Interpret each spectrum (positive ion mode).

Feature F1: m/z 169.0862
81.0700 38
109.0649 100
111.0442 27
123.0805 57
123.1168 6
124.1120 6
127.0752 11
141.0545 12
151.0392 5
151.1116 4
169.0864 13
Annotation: The ion is C9H13O3+. Confidence 1.00. Observed at 2.5 min.
Peak assignments: m/z 81.0700 C6H9+ (C3H4O3 lost); m/z 109.0649 C7H9O+ (C2H4O2 lost); m/z 111.0442 C6H7O2+ (C3H6O lost); m/z 123.0805 C8H11O+ (CH2O2 lost); m/z 127.0752 C7H11O2+ (C2H2O lost); m/z 141.0545 C7H9O3+ (C2H4 lost); m/z 169.0864 C9H13O3+ precursor

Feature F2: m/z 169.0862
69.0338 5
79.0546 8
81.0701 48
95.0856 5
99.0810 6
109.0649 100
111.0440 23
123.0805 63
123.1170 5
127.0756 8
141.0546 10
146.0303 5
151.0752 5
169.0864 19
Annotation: Likely formula C9H12O3 ([M+H]+, ion C9H13O3+). Confidence 0.79. Observed at 2.7 min.
Possible structures for C9H12O3 [M+H]+ (probability): 3-methyl-2-(3-oxobutyl)-2H-furan-5-one, CC(=O)CCC1OC(=O)C=C1C 24%; CC(=O)CCC1=C(C)COC1=O (in silico) 8%; 3,5-dimethyl-5-(2-oxopropyl)furan-2-one, CC(=O)CC1(C)C=C(C)C(=O)O1 5%; 2-(3-oxobutyl)cyclopentane-1,3-dione, CC(=O)CCC1C(=O)CCC1=O 3%; other 60%
Peak assignments: m/z 69.0338 C4H5O+; m/z 79.0546 C6H7+ (C3H6O3 lost); m/z 81.0701 C6H9+ (C3H4O3 lost); m/z 95.0856 C7H11+ (C2H2O3 lost); m/z 99.0810 C6H11O+ (C3H2O2 lost); m/z 109.0649 C7H9O+ (C2H4O2 lost); m/z 111.0440 C6H7O2+ (C3H6O lost); m/z 123.0805 C8H11O+ (CH2O2 lost); m/z 127.0756 C7H11O2+ (C2H2O lost); m/z 141.0546 C7H9O3+ (C2H4 lost); m/z 151.0752 C9H11O2+ (H2O lost); m/z 169.0864 C9H13O3+ precursor

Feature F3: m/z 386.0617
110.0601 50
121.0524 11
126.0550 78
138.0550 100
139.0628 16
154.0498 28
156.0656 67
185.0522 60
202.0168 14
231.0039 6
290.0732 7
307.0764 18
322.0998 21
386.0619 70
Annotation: Likely formula C15H13F2N3O5S ([M+H]+, ion C15H14F2N3O5S+). Likely class: Benzimidazoles. Confidence 0.95. Observed at 3.1 min.
Possible structures for C15H13F2N3O5S [M+H]+ (probability): COc1c(CS(=O)(=O)c2nc3ccc(OC(F)F)cc3[nH]2)[nH]ccc1=O (in silico) 18%; other 82%
Peak assignments: m/z 110.0601 C6H8NO+; m/z 126.0550 C6H8NO2+; m/z 138.0550 C7H8NO2+; m/z 139.0628 C7H9NO2+•; m/z 185.0522 C8H7F2N2O+; m/z 202.0168 C7H8NO4S+; m/z 290.0732 C14H10F2N3O2+ (CH4O3S lost); m/z 307.0764 C14H11F2N3O3+•; m/z 322.0998 C15H14F2N3O3+ (O2S lost); m/z 386.0619 C15H14F2N3O5S+ precursor

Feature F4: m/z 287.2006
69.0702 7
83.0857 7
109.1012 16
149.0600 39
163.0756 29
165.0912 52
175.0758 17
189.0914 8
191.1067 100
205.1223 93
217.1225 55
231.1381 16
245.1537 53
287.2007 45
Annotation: The ion is C19H27O2+. Likely class: Prenol lipids. Confidence 0.99. Observed at 4.3 min.
Peak assignments: m/z 69.0702 C5H9+; m/z 83.0857 C6H11+; m/z 109.1012 C8H13+; m/z 149.0600 C9H9O2+; m/z 163.0756 C10H11O2+; m/z 165.0912 C10H13O2+; m/z 175.0758 C11H11O2+; m/z 189.0914 C12H13O2+ (C7H14 lost); m/z 191.1067 C12H15O2+ (C7H12 lost); m/z 205.1223 C13H17O2+ (C6H10 lost); m/z 217.1225 C14H17O2+ (C5H10 lost); m/z 231.1381 C15H19O2+ (C4H8 lost); m/z 245.1537 C16H21O2+ (C3H6 lost); m/z 287.2007 C19H27O2+ precursor

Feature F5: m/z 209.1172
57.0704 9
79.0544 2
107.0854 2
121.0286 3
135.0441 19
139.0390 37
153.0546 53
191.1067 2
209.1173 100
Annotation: The ion is C12H17O3+. Confidence 1.00. Observed at 4.3 min.
Peak assignments: m/z 57.0704 C4H9+; m/z 79.0544 C6H7+; m/z 107.0854 C8H11+; m/z 121.0286 C7H5O2+ (C5H12O lost); m/z 135.0441 C8H7O2+ (C4H10O lost); m/z 139.0390 C7H7O3+ (C5H10 lost); m/z 153.0546 C8H9O3+ (C4H8 lost); m/z 191.1067 C12H15O2+ (H2O lost); m/z 209.1173 C12H17O3+ precursor

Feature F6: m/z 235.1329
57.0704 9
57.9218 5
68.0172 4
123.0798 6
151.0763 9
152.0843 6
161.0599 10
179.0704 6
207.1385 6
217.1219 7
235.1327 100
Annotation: The ion is C14H19O3+. Confidence 0.99. Observed at 4.5 min.
Possible structures for C14H18O3 [M+H]+ (probability): Cc1c(O)c(C)c2c(c1C=O)OC(C)(C)CC2 17%; Cc1c(C)c2c(c(C=O)c1O)CCC(C)(C)O2 6%; Cc1c(O)c(C=O)c(C)c2c1CCC(C)(C)O2 5%; other 72%
Peak assignments: m/z 57.0704 C4H9+; m/z 123.0798 C8H11O+; m/z 151.0763 C9H11O2+ (C5H8O lost); m/z 161.0599 C10H9O2+ (C4H10O lost); m/z 179.0704 C10H11O3+ (C4H8 lost); m/z 207.1385 C13H19O2+ (CO lost); m/z 217.1219 C14H17O2+ (H2O lost); m/z 235.1327 C14H19O3+ precursor

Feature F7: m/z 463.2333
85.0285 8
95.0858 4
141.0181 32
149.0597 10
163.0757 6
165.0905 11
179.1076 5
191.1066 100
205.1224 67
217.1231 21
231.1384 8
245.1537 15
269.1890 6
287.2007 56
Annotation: The ion is C25H35O8+. Confidence 0.98. Observed at 4.6 min.
Peak assignments: m/z 85.0285 C4H5O2+; m/z 95.0858 C7H11+; m/z 141.0181 C6H5O4+; m/z 149.0597 C9H9O2+; m/z 163.0757 C10H11O2+; m/z 165.0905 C10H13O2+; m/z 179.1076 C11H15O2+; m/z 191.1066 C12H15O2+; m/z 205.1224 C13H17O2+; m/z 217.1231 C14H17O2+; m/z 231.1384 C15H19O2+; m/z 245.1537 C16H21O2+; m/z 287.2007 C19H27O2+

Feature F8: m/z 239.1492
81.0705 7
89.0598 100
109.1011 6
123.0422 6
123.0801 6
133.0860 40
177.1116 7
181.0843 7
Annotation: The ion is C10H23O6+. Likely class: Organooxygen compounds. Possibly formed in the source. Confidence 1.00. Observed at 5.7 min.
Peak assignments: m/z 81.0705 C6H9+; m/z 89.0598 C4H9O2+; m/z 109.1011 C8H13+; m/z 123.0801 C8H11O+; m/z 133.0860 C6H13O3+; m/z 177.1116 C8H17O4+ (C2H6O2 lost)

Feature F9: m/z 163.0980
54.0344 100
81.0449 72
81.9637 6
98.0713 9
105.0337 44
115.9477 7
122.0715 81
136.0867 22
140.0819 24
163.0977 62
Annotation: The ion is C8H11N4+. Confidence 1.00. Observed at 7.8 min.
Peak assignments: m/z 54.0344 C3H4N+; m/z 81.0449 C4H5N2+ (C4H6N2 lost); m/z 98.0713 C4H8N3+ (C4H3N lost); m/z 122.0715 C6H8N3+ (C2H3N lost); m/z 136.0867 C7H10N3+ (HCN lost); m/z 163.0977 C8H11N4+ precursor

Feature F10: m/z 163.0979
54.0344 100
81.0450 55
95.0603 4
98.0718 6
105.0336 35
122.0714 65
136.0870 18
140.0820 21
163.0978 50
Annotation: The ion is C8H11N4+. Confidence 1.00. Observed at 8.3 min.
Peak assignments: m/z 54.0344 C3H4N+; m/z 81.0450 C4H5N2+ (C4H6N2 lost); m/z 95.0603 C5H7N2+ (C3H4N2 lost); m/z 98.0718 C4H8N3+ (C4H3N lost); m/z 122.0714 C6H8N3+ (C2H3N lost); m/z 136.0870 C7H10N3+ (HCN lost); m/z 163.0978 C8H11N4+ precursor

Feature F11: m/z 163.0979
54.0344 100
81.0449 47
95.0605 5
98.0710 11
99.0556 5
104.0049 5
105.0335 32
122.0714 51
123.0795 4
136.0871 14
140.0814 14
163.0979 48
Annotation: The ion is C8H11N4+. Confidence 1.00. Observed at 8.6 min.
Peak assignments: m/z 54.0344 C3H4N+; m/z 81.0449 C4H5N2+ (C4H6N2 lost); m/z 95.0605 C5H7N2+ (C3H4N2 lost); m/z 98.0710 C4H8N3+ (C4H3N lost); m/z 122.0714 C6H8N3+ (C2H3N lost); m/z 136.0871 C7H10N3+ (HCN lost); m/z 163.0979 C8H11N4+ precursor

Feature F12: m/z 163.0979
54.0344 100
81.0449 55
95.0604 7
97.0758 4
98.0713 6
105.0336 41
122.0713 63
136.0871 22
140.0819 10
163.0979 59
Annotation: The ion is C8H11N4+. Confidence 1.00. Observed at 8.9 min.
Peak assignments: m/z 54.0344 C3H4N+; m/z 81.0449 C4H5N2+ (C4H6N2 lost); m/z 95.0604 C5H7N2+ (C3H4N2 lost); m/z 97.0758 C5H9N2+ (C3H2N2 lost); m/z 98.0713 C4H8N3+ (C4H3N lost); m/z 122.0713 C6H8N3+ (C2H3N lost); m/z 136.0871 C7H10N3+ (HCN lost); m/z 163.0979 C8H11N4+ precursor

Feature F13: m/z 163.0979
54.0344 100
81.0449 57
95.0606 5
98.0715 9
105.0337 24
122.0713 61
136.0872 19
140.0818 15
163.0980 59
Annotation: The ion is C8H11N4+. Confidence 1.00. Observed at 9.1 min.
Peak assignments: m/z 54.0344 C3H4N+; m/z 81.0449 C4H5N2+ (C4H6N2 lost); m/z 95.0606 C5H7N2+ (C3H4N2 lost); m/z 98.0715 C4H8N3+ (C4H3N lost); m/z 122.0713 C6H8N3+ (C2H3N lost); m/z 136.0872 C7H10N3+ (HCN lost); m/z 163.0980 C8H11N4+ precursor

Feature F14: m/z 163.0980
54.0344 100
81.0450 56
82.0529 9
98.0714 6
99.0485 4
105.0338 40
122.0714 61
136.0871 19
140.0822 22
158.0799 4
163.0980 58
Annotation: The ion is C8H11N4+. Confidence 1.00. Observed at 9.4 min.
Peak assignments: m/z 54.0344 C3H4N+; m/z 81.0450 C4H5N2+ (C4H6N2 lost); m/z 98.0714 C4H8N3+ (C4H3N lost); m/z 122.0714 C6H8N3+ (C2H3N lost); m/z 136.0871 C7H10N3+ (HCN lost); m/z 163.0980 C8H11N4+ precursor

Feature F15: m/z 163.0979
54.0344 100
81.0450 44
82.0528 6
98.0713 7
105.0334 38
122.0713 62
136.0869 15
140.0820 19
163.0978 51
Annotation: The ion is C8H11N4+. Confidence 1.00. Observed at 9.7 min.
Peak assignments: m/z 54.0344 C3H4N+; m/z 81.0450 C4H5N2+ (C4H6N2 lost); m/z 98.0713 C4H8N3+ (C4H3N lost); m/z 122.0713 C6H8N3+ (C2H3N lost); m/z 136.0869 C7H10N3+ (HCN lost); m/z 163.0978 C8H11N4+ precursor

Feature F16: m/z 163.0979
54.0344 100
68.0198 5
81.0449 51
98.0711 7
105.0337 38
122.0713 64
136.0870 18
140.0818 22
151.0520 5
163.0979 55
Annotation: The ion is C8H11N4+. Confidence 1.00. Observed at 9.9 min.
Peak assignments: m/z 54.0344 C3H4N+; m/z 81.0449 C4H5N2+ (C4H6N2 lost); m/z 98.0711 C4H8N3+ (C4H3N lost); m/z 122.0713 C6H8N3+ (C2H3N lost); m/z 136.0870 C7H10N3+ (HCN lost); m/z 163.0979 C8H11N4+ precursor

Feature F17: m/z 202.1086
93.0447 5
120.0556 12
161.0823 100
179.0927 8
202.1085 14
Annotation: The ion is C10H12N5+. Confidence 1.00. Observed at 10.0 min.
Peak assignments: m/z 93.0447 C5H5N2+; m/z 120.0556 C6H6N3+ (C4H6N2 lost); m/z 161.0823 C8H9N4+ (C2H3N lost); m/z 202.1085 C10H12N5+ precursor

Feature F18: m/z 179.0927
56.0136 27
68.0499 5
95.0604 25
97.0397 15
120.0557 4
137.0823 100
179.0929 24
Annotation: The ion is C8H11N4O+. Confidence 1.00. Observed at 10.0 min.
Peak assignments: m/z 56.0136 C2H2NO+; m/z 68.0499 C4H6N+; m/z 95.0604 C5H7N2+ (C3H4N2O lost); m/z 97.0397 C4H5N2O+ (C4H6N2 lost); m/z 120.0557 C6H6N3+ (C2H5NO lost); m/z 137.0823 C6H9N4+ (C2H2O lost); m/z 179.0929 C8H11N4O+ precursor

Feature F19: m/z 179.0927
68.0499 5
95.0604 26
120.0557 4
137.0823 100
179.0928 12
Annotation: The ion is C8H11N4O+. Confidence 1.00. Observed at 10.3 min.
Peak assignments: m/z 68.0499 C4H6N+; m/z 95.0604 C5H7N2+ (C3H4N2O lost); m/z 120.0557 C6H6N3+ (C2H5NO lost); m/z 137.0823 C6H9N4+ (C2H2O lost); m/z 179.0928 C8H11N4O+ precursor

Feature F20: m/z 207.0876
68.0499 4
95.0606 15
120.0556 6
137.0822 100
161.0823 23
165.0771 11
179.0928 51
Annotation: The ion is C9H11N4O2+. Confidence 0.99. Observed at 10.3 min.
Peak assignments: m/z 68.0499 C4H6N+; m/z 95.0606 C5H7N2+; m/z 120.0556 C6H6N3+ (C3H5NO2 lost); m/z 137.0822 C6H9N4+ (C3H2O2 lost); m/z 161.0823 C8H9N4+ (CH2O2 lost); m/z 165.0771 C7H9N4O+ (C2H2O lost); m/z 179.0928 C8H11N4O+ (CO lost)

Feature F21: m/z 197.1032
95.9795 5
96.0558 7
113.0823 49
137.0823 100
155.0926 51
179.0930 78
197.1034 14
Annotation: Likely formula C8H12N4O2 ([M+H]+, ion C8H13N4O2+). Confidence 0.99. Observed at 10.3 min.
Peak assignments: m/z 96.0558 C4H6N3+; m/z 113.0823 C4H9N4+ (C4H4O2 lost); m/z 137.0823 C6H9N4+ (C2H4O2 lost); m/z 155.0926 C6H11N4O+ (C2H2O lost); m/z 179.0930 C8H11N4O+ (H2O lost); m/z 197.1034 C8H13N4O2+ precursor

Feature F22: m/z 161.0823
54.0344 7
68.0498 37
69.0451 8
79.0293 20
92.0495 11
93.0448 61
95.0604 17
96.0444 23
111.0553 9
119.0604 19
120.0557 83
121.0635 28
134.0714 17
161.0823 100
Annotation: The ion is C8H9N4+. Confidence 1.00. Observed at 10.3 min.
Peak assignments: m/z 54.0344 C3H4N+; m/z 68.0498 C4H6N+ (C4H3N3 lost); m/z 69.0451 C3H5N2+ (C5H4N2 lost); m/z 79.0293 C4H3N2+ (C4H6N2 lost); m/z 92.0495 C6H6N+ (C2H3N3 lost); m/z 93.0448 C5H5N2+ (C3H4N2 lost); m/z 95.0604 C5H7N2+ (C3H2N2 lost); m/z 119.0604 C7H7N2+ (CH2N2 lost); m/z 120.0557 C6H6N3+ (C2H3N lost); m/z 121.0635 C6H7N3+•; m/z 134.0714 C7H8N3+ (HCN lost); m/z 161.0823 C8H9N4+ precursor

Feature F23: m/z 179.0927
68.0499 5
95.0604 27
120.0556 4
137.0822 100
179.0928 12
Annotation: The ion is C8H11N4O+. Confidence 1.00. Observed at 10.5 min.
Peak assignments: m/z 68.0499 C4H6N+; m/z 95.0604 C5H7N2+ (C3H4N2O lost); m/z 120.0556 C6H6N3+ (C2H5NO lost); m/z 137.0822 C6H9N4+ (C2H2O lost); m/z 179.0928 C8H11N4O+ precursor

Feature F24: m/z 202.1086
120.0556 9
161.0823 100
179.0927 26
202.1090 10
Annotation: The ion is C10H12N5+. Confidence 1.00. Observed at 10.5 min.
Peak assignments: m/z 120.0556 C6H6N3+ (C4H6N2 lost); m/z 161.0823 C8H9N4+ (C2H3N lost); m/z 202.1090 C10H12N5+ precursor

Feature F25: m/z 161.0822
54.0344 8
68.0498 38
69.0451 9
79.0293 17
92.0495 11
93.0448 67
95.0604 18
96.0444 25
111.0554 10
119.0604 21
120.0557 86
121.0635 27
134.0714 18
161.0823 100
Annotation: The ion is C8H9N4+. Confidence 1.00. Observed at 10.6 min.
Peak assignments: m/z 54.0344 C3H4N+; m/z 68.0498 C4H6N+ (C4H3N3 lost); m/z 69.0451 C3H5N2+ (C5H4N2 lost); m/z 79.0293 C4H3N2+ (C4H6N2 lost); m/z 92.0495 C6H6N+ (C2H3N3 lost); m/z 93.0448 C5H5N2+ (C3H4N2 lost); m/z 95.0604 C5H7N2+ (C3H2N2 lost); m/z 119.0604 C7H7N2+ (CH2N2 lost); m/z 120.0557 C6H6N3+ (C2H3N lost); m/z 121.0635 C6H7N3+•; m/z 134.0714 C7H8N3+ (HCN lost); m/z 161.0823 C8H9N4+ precursor

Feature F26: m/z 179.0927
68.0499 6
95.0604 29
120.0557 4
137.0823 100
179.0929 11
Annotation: The ion is C8H11N4O+. Confidence 1.00. Observed at 10.8 min.
Peak assignments: m/z 68.0499 C4H6N+; m/z 95.0604 C5H7N2+ (C3H4N2O lost); m/z 120.0557 C6H6N3+ (C2H5NO lost); m/z 137.0823 C6H9N4+ (C2H2O lost); m/z 179.0929 C8H11N4O+ precursor

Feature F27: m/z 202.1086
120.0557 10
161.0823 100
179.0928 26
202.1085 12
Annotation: The ion is C10H12N5+. Confidence 1.00. Observed at 10.8 min.
Peak assignments: m/z 120.0557 C6H6N3+ (C4H6N2 lost); m/z 161.0823 C8H9N4+ (C2H3N lost); m/z 202.1085 C10H12N5+ precursor

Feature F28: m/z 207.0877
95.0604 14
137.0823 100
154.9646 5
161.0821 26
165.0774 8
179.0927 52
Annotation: The ion is C9H11N4O2+. Confidence 0.99. Observed at 10.8 min.
Peak assignments: m/z 95.0604 C5H7N2+; m/z 137.0823 C6H9N4+ (C3H2O2 lost); m/z 161.0821 C8H9N4+ (CH2O2 lost); m/z 165.0774 C7H9N4O+ (C2H2O lost); m/z 179.0927 C8H11N4O+ (CO lost)

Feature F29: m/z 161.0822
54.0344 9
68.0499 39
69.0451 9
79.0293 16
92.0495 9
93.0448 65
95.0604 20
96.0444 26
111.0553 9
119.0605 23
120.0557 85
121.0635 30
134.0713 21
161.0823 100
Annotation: The ion is C8H9N4+. Confidence 1.00. Observed at 10.8 min.
Peak assignments: m/z 54.0344 C3H4N+; m/z 68.0499 C4H6N+ (C4H3N3 lost); m/z 69.0451 C3H5N2+ (C5H4N2 lost); m/z 79.0293 C4H3N2+ (C4H6N2 lost); m/z 92.0495 C6H6N+ (C2H3N3 lost); m/z 93.0448 C5H5N2+ (C3H4N2 lost); m/z 95.0604 C5H7N2+ (C3H2N2 lost); m/z 119.0605 C7H7N2+ (CH2N2 lost); m/z 120.0557 C6H6N3+ (C2H3N lost); m/z 121.0635 C6H7N3+•; m/z 134.0713 C7H8N3+ (HCN lost); m/z 161.0823 C8H9N4+ precursor

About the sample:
Sample origin: Homo sapiens
Mass spectrometer: Q Exactive
Sample: material: plasma; clinical group: osteoarthritis
Dataset: 05122022 Osteoarthritis plasma
